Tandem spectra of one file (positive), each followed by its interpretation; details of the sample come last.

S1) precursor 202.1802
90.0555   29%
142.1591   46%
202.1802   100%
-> C11H24NO2+; most likely C11H23NO2 as [M+H]+. No structure assigned. Confidence 0.91. tR 364 s.
Peak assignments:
  202.1802 precursor
  142.1591 C9H20N+ loss of C2H4O2
  90.0555 C3H8NO2+

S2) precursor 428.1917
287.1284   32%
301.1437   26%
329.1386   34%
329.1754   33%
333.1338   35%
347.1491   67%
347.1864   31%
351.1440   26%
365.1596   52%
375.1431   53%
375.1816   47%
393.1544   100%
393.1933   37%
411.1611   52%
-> C20H30NO9+; most likely C20H26O9 as [M+NH4]+. No structure assigned. Confidence 0.97. tR 363 s.
Peak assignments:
  393.1544 C20H25O8+ loss of H2O + NH3
  365.1596 C19H25O7+ loss of CH5NO2
  351.1440 C18H23O7+ loss of C2H7NO2
  347.1491 C19H23O6+ loss of CH7NO3
  333.1338 C18H21O6+ loss of C2H9NO3
  329.1386 C19H21O5+ loss of CH9NO4
  301.1437 C18H21O4+
  287.1284 C17H19O4+

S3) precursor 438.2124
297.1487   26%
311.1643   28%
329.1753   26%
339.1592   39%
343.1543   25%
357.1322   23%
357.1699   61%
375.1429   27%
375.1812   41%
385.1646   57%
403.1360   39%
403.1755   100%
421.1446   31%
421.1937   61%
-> C22H32NO8+; most likely C22H28O8 as [M+NH4]+. No structure assigned. Confidence 0.96. tR 361 s.
Peak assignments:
  403.1755 C22H27O7+ loss of H2O + NH3
  385.1646 C22H25O6+ loss of 2 H2O + NH3
  375.1812 C21H27O6+ loss of CH5NO2
  357.1699 C21H25O5+ loss of CH7NO3
  343.1543 C20H23O5+ loss of C2H9NO3
  339.1592 C21H23O4+ loss of CH9NO4
  329.1753 C20H25O4+
  311.1643 C20H23O3+
  297.1487 C19H21O3+

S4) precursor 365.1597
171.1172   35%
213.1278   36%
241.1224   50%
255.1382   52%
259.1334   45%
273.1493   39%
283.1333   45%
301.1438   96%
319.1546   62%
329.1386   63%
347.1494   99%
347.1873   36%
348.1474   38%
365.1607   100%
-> The ion is C19H25O7+. Confidence 1.00. tR 363 s.
Peak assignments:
  365.1607 precursor
  347.1494 C19H23O6+ loss of H2O
  329.1386 C19H21O5+ loss of 2 H2O
  319.1546 C18H23O5+ loss of CH2O2
  301.1438 C18H21O4+ loss of CH2O2 + H2O
  283.1333 C18H19O3+ loss of CH6O4
  273.1493 C17H21O3+ loss of C2H4O4
  259.1334 C16H19O3+
  255.1382 C17H19O2+
  241.1224 C16H17O2+
  213.1278 C15H17O+
  171.1172 C13H15+

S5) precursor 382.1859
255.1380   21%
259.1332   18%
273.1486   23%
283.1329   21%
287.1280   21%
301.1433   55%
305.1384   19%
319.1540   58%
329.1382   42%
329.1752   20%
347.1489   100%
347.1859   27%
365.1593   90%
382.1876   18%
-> C19H28NO7+; most likely C19H24O7 as [M+NH4]+. No structure assigned. Confidence 0.97. tR 364 s.
Peak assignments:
  382.1876 precursor
  347.1489 C19H23O6+ loss of H2O + NH3
  319.1540 C18H23O5+ loss of CH5NO2
  305.1384 C17H21O5+ loss of C2H7NO2
  287.1280 C17H19O4+ loss of C2H9NO3
  283.1329 C18H19O3+ loss of CH9NO4
  273.1486 C17H21O3+
  259.1332 C16H19O3+
  255.1380 C17H19O2+

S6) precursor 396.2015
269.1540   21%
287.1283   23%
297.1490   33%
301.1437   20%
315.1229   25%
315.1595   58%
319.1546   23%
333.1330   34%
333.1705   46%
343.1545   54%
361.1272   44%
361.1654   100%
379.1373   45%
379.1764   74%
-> C20H30NO7+; most likely C20H26O7 as [M+NH4]+. No structure assigned. Confidence 0.97. tR 366 s.
Peak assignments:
  379.1764 C20H27O7+ loss of NH3
  361.1654 C20H25O6+ loss of H2O + NH3
  343.1545 C20H23O5+ loss of 2 H2O + NH3
  333.1705 C19H25O5+ loss of CH5NO2
  319.1546 C18H23O5+ loss of C2H7NO2
  315.1595 C19H23O4+ loss of CH7NO3
  315.1229 C18H19O5+ loss of C2H11NO2
  301.1437 C18H21O4+ loss of C2H9NO3
  297.1490 C19H21O3+ loss of CH9NO4
  287.1283 C17H19O4+
  269.1540 C18H21O2+

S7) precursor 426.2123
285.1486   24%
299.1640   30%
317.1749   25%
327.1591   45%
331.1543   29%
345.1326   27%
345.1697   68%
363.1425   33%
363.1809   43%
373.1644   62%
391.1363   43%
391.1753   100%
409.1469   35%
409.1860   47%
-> C21H32NO8+; most likely C21H28O8 as [M+NH4]+. No structure assigned. Confidence 0.98. tR 366 s.
Peak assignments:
  409.1860 C21H29O8+ loss of NH3
  391.1753 C21H27O7+ loss of H2O + NH3
  363.1809 C20H27O6+ loss of CH5NO2
  345.1697 C20H25O5+ loss of CH7NO3
  331.1543 C19H23O5+ loss of C2H9NO3
  327.1591 C20H23O4+ loss of CH9NO4
  317.1749 C19H25O4+
  285.1486 C18H21O3+

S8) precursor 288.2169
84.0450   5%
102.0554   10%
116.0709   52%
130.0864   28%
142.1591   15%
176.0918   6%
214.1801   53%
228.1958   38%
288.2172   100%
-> The ion is C15H30NO4+. Confidence 1.00. tR 365 s.
Peak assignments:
  288.2172 precursor
  228.1958 C13H26NO2+ loss of C2H4O2
  214.1801 C12H24NO2+ loss of C3H6O2
  176.0918 C7H14NO4+
  142.1591 C9H20N+
  130.0864 C6H12NO2+
  116.0709 C5H10NO2+
  102.0554 C4H8NO2+
  84.0450 C4H6NO+

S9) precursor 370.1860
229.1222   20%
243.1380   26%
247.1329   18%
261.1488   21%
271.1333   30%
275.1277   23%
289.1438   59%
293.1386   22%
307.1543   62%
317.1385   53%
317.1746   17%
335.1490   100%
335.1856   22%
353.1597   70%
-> C18H28NO7+; most likely C18H24O7 as [M+NH4]+. No structure assigned. Confidence 0.99. tR 366 s.
Peak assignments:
  353.1597 C18H25O7+ loss of NH3
  335.1490 C18H23O6+ loss of H2O + NH3
  317.1385 C18H21O5+ loss of 2 H2O + NH3
  307.1543 C17H23O5+ loss of CH5NO2
  293.1386 C16H21O5+ loss of C2H7NO2
  289.1438 C17H21O4+ loss of CH7NO3
  275.1277 C16H19O4+ loss of C2H9NO3
  271.1333 C17H19O3+ loss of CH9NO4
  261.1488 C16H21O3+
  247.1329 C15H19O3+
  243.1380 C16H19O2+
  229.1222 C15H17O2+

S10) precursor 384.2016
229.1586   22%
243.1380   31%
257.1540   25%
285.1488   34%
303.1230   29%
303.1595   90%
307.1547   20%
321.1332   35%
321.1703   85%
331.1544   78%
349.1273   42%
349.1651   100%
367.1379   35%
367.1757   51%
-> C19H30NO7+; most likely C19H26O7 as [M+NH4]+. No structure assigned. Confidence 0.97. tR 364 s.
Peak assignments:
  367.1757 C19H27O7+ loss of NH3
  349.1651 C19H25O6+ loss of H2O + NH3
  331.1544 C19H23O5+ loss of 2 H2O + NH3
  321.1703 C18H25O5+ loss of CH5NO2
  321.1332 C17H21O6+ loss of C2H9NO
  307.1547 C17H23O5+ loss of C2H7NO2
  303.1595 C18H23O4+ loss of CH7NO3
  303.1230 C17H19O5+ loss of C2H11NO2
  285.1488 C18H21O3+ loss of CH9NO4
  257.1540 C17H21O2+
  243.1380 C16H19O2+
  229.1586 C16H21O+

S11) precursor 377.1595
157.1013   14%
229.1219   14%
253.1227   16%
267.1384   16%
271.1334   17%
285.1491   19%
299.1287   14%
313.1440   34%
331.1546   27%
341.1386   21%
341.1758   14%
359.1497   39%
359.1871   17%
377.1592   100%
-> The ion is C20H25O7+. Confidence 1.00. tR 362 s.
Peak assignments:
  377.1592 precursor
  359.1497 C20H23O6+ loss of H2O
  341.1386 C20H21O5+ loss of 2 H2O
  331.1546 C19H23O5+ loss of CH2O2
  313.1440 C19H21O4+ loss of CH2O2 + H2O
  299.1287 C18H19O4+ loss of C2H6O3
  285.1491 C18H21O3+ loss of C2H4O4
  271.1334 C17H19O3+
  267.1384 C18H19O2+
  253.1227 C17H17O2+
  157.1013 C12H13+

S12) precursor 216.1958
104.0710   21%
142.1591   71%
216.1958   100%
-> C12H26NO2+; most likely C12H25NO2 as [M+H]+. No structure assigned. Class: Carboxylic acids and derivatives. Confidence 0.99. tR 365 s.
Peak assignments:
  216.1958 precursor
  142.1591 C9H20N+ loss of C3H6O2
  104.0710 C4H10NO2+

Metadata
Source given for the study: environmental samples
Mass spectrometer: Q Exactive
Preparation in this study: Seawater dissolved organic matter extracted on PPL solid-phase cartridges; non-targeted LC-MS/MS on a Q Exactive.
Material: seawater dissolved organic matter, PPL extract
Extract: PPL solid-phase extraction
Setting: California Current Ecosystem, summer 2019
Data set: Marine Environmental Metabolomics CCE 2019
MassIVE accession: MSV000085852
